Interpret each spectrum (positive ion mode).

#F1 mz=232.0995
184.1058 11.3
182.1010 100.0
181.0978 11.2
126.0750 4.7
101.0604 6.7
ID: No confident match or formula. Eluted at 2.5 min.

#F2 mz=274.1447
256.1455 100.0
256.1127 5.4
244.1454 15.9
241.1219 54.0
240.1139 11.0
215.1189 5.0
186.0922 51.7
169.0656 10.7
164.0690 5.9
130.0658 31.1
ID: No confident match or formula. Eluted at 2.6 min.

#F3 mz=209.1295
209.1292 48.5 C11H17N2O2+ precursor
181.1341 100.0 C10H17N2O+
163.1236 7.3 C10H15N2+
125.0716 22.1 C6H9N2O+
125.0368 23.3
84.0816 9.5 C5H10N+
ID: Tentative composition C11H17N2O2+. This ion alone may not settle the call. (p = 0.89). Eluted at 2.6 min.

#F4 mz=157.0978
157.0969 25.7 C7H13N2O2+ precursor
129.1029 59.0 C6H13N2O+
86.0973 100.0 C5H12N+
ID: Composition C7H13N2O2+; not identified further. (p = 1.00). Eluted at 2.6 min.

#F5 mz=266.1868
266.1870 25.4 C14H24N3O2+ precursor
249.1607 13.0 C14H21N2O2+
223.1446 7.6 C12H19N2O2+
221.1657 100.0 C13H21N2O+
193.1708 4.9 C12H21N2+
178.1234 20.1 C11H16NO+
160.0764 5.3
136.0763 6.4 C8H10NO+
108.0816 9.4 C7H10N+
83.0225 6.1
ID: Tentative composition C14H24N3O2+. (p = 0.82). Eluted at 2.6 min.

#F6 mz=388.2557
371.2291 25.1 C16H35O9+
177.1129 20.7 C8H17O4+ (*CCOCCOCCOCCO)
133.0866 68.1 C6H13O3+ (*CCOCCOCCO)
89.0606 100.0 C4H9O2+ (*CCOCCO)
ID: [M+NH4]+ of C16H34O9: Octaethylene glycol, OCCOCCOCCOCCOCCOCCOCCOCCO. Class: Organooxygen compounds. (p = 0.91). Eluted at 2.6 min.
Ranked candidates for C16H34O9 [M+NH4]+: Octaethylene glycol, OCCOCCOCCOCCOCCOCCOCCOCCO, p=91%; something else, p=9%

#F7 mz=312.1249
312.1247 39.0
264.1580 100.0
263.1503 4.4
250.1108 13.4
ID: No annotation. Eluted at 2.6 min.

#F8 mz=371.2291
177.1129 13.1 C8H17O4+
133.0865 53.1 C6H13O3+
89.0606 100.0 C4H9O2+
87.0450 4.2 C4H7O2+
ID: Composition C16H35O9+; not identified further. Class: Organooxygen compounds. (p = 0.99) Possibly an in-source product of F6. Eluted at 2.6 min.

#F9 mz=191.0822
191.0822 72.8 C10H11N2O2+ precursor
173.0716 100.0 C10H9N2O+
163.0508 21.0 C8H7N2O2+
146.0609 6.1 C9H8NO+
94.0296 17.5 C5H4NO+
81.0344 5.5 C5H5O+
ID: Composition C10H11N2O2+; not identified further. (p = 1.00). Eluted at 2.7 min.

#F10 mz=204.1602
204.1593 74.2 C10H22NO3+ precursor
186.1488 90.7 C10H20NO2+
168.1383 8.7 C10H18NO+
144.1019 4.6 C7H14NO2+
126.0914 11.8 C7H12NO+
114.0916 4.2 C6H12NO+
98.0604 26.7 C5H8NO+
90.0918 100.0 C4H12NO+
ID: Ion C10H22NO3+, likely [M+H]+ of C10H21NO3; structure open. (p = 0.99). Eluted at 2.7 min.
Ranked candidates for C10H21NO3 [M+H]+: 6-hydroxy-N-(4-hydroxybutyl)hexanamide, O=C(CCCCCO)NCCCCO, p=6%; CCCC(O)CC(=O)NCCCCO (in silico), p=5%; something else, p=89%

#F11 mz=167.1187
167.1183 100.0 C9H15N2O+ precursor
149.1077 17.6 C9H13N2+
137.1077 33.7 C8H13N2+
125.0714 2.2 C6H9N2O+
124.1000 1.9
84.9605 2.3
ID: Composition C9H15N2O+; not identified further. (p = 0.99). Eluted at 2.7 min.

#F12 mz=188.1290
188.1295 100.0 C9H18NO3+ precursor
170.1183 17.2 C9H16NO2+
170.0619 6.0
160.0761 2.6
153.0915 4.4 C9H13O2+
147.0645 3.3
146.0609 10.3
144.0815 3.5
143.0608 4.0
142.1230 9.1 C8H16NO+
132.0812 3.5
130.0329 5.5
128.0716 10.6 C6H10NO2+
127.0762 3.3 C7H11O2+
118.0657 7.1 C8H8N+
111.0449 4.4 C6H7O2+
110.0608 6.9 C6H8NO+
102.0923 2.2 C5H12NO+
100.0400 2.4 C4H6NO2+
97.0654 7.5 C6H9O+
88.0763 2.3 C4H10NO+
87.0812 8.4 C5H11O+
86.0973 3.6 C5H12N+
86.0609 4.6 C4H8NO+
85.0656 2.3 C5H9O+
84.0453 54.7 C4H6NO+
75.0450 4.9 C3H7O2+
ID: Ion C9H18NO3+, likely [M+H]+ of C9H17NO3; structure open. (p = 0.84). Eluted at 2.7 min.
Ranked candidates for C9H17NO3 [M+H]+: CC(O)C(NC1CCCC1)C(=O)O, p=15%; something else, p=85%

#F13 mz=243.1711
243.1713 10.8 C12H23N2O3+ precursor
211.1448 5.6 C11H19N2O2+
151.0732 5.1
130.0868 100.0 C6H12NO2+
86.0973 22.2 C5H12N+
ID: Ion C12H23N2O3+, likely [M+H]+ of C12H22N2O3; structure open. Class: Carboxylic acids and derivatives. (p = 0.96). Eluted at 2.7 min.

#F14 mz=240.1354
240.1352 100.0 C11H18N3O3+ precursor
223.1084 11.2 C11H15N2O3+
222.1250 11.0 C11H16N3O2+
212.1395 5.0 C10H18N3O2+
196.1451 4.4 C10H18N3O+
195.1135 88.1 C10H15N2O2+
194.1296 8.1 C10H16N3O+
167.1185 11.9 C9H15N2O+
152.1187 10.1 C8H14N3+
139.0507 12.2 C6H7N2O2+
127.0872 14.0 C6H11N2O+
127.0508 5.5 C5H7N2O2+
123.0559 5.4 C6H7N2O+
111.0560 4.2 C5H7N2O+
86.0973 93.6 C5H12N+
ID: Composition C11H18N3O3+; not identified further. (p = 0.91). Eluted at 2.7 min.

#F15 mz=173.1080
173.1080 100.0 C11H13N2+ precursor
150.0148 1.7
145.0766 6.6 C9H9N2+
144.0814 29.7 C10H10N+
130.0657 2.7 C9H8N+
118.0659 11.0 C8H8N+
113.0968 1.3
104.0172 1.2
97.0656 1.5
95.0864 2.7 C7H11+
91.0550 1.8 C7H7+
ID: Composition C11H13N2+; not identified further. (p = 1.00). Eluted at 2.7 min.

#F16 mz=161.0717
161.0714 46.2 C9H9N2O+ precursor
144.0449 68.5 C9H6NO+
118.0658 100.0 C8H8N+
ID: Ion C9H9N2O+, likely [M+H]+ of C9H8N2O; structure open. Class: Indoles and derivatives. (p = 1.00). Eluted at 2.7 min.
Ranked candidates for C9H8N2O [M+H]+: 1H-indole-3-carboxamide, NC(=O)c1c[nH]c2ccccc12, p=19%; something else, p=81%

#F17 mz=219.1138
219.1136 19.7 C12H15N2O2+ precursor
191.1186 12.8 C11H15N2O+
174.0919 6.2 C11H12NO+
146.0970 11.1 C10H12N+
120.0815 100.0 C8H10N+
ID: Composition C12H15N2O2+; not identified further. Class: Carboxylic acids and derivatives. (p = 1.00). Eluted at 2.7 min.
Ranked candidates for C12H14N2O2 [M+H]+: Cyclo(L-Phe-Ala), CC1NC(=O)C(Cc2ccccc2)NC1=O, p=46%; something else, p=54%

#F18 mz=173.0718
173.0715 92.5 C10H9N2O+ precursor
156.0449 6.3 C10H6NO+
155.1072 17.0
146.0606 21.0 C9H8NO+
145.0766 100.0 C9H9N2+
137.0966 17.7
131.0609 12.0 C8H7N2+
130.0657 59.0 C9H8N+
129.0916 6.8
126.0920 5.6
118.0658 22.4 C8H8N+
109.1019 10.7
95.0863 8.1
85.0657 8.9
83.0864 10.0
ID: Composition C10H9N2O+; not identified further. (p = 1.00). Eluted at 2.7 min.

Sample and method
The study covers: Epicoccum, Bacillus
Mass spectrometer: Q Exactive
Preparation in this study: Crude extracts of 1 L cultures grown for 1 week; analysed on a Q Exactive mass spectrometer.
Material: crude extract of culture
Time: 1 week
Project: Florida Citrus Strains crude extracts - 02212020
Repository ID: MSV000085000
